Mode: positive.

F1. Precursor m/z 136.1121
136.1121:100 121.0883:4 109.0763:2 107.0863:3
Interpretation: The ion is C9H14N+. Elutes at 11.7 min.

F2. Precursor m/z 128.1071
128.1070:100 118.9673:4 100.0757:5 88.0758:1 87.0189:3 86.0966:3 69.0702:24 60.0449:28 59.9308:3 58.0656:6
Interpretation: Fragments: 100.0757 C5H10NO+, 69.0702 C5H9+, 60.0449 C2H6NO+, 58.0656 C3H8N+. The ion is C7H14NO+. Elutes at 11.7 min.
Ranked candidates for C7H13NO [M+H]+: N-cyclopentylacetamide, CC(=O)NC1CCCC1 17% | 2,4,4-trimethyl-5,6-dihydro-1,3-oxazine, CC1=NC(C)(C)CCO1 4% | something else 79%

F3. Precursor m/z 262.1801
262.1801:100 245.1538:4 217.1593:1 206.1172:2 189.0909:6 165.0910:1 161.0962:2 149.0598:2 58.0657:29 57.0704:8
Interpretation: Assigned ions: 245.1538 C16H21O2+, 206.1172 C12H16NO2+, 189.0909 C12H13O2+, 149.0598 C9H9O2+, 58.0657 C3H8N+, 57.0704 C4H9+. The ion is C16H24NO2+. Elutes at 11.8 min.

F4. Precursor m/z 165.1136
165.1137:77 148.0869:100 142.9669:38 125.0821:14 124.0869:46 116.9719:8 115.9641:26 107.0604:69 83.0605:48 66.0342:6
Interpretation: Assigned ions: 148.0869 C8H10N3+, 107.0604 C6H7N2+, 83.0605 C4H7N2+. The ion is C8H13N4+. Elutes at 11.8 min.

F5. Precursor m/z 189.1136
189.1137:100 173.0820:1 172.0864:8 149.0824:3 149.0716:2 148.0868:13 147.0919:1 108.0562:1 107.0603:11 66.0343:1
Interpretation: Fragment formulas: 172.0864 C10H10N3+, 149.0824 C7H9N4+, 148.0868 C8H10N3+, 107.0603 C6H7N2+. The ion is C10H13N4+. Elutes at 11.8 min.

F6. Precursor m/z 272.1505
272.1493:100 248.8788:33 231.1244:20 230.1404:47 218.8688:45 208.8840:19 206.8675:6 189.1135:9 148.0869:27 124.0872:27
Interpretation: The ion is C14H18N5O+. Another ion of the same compound would help confirm this. Elutes at 11.8 min.

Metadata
Species: Mus musculus
Instrument: Q Exactive
Study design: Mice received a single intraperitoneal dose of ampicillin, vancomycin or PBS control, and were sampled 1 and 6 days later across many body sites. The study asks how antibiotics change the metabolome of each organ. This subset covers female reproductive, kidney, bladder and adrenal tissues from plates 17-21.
Sample: material: adrenal gland; sex: female; extract: methanol-water (1:1); method: C18 reverse phase, positive ESI, Q Exactive
Data set: ABX 3D Mouse Plates 17-21
MassIVE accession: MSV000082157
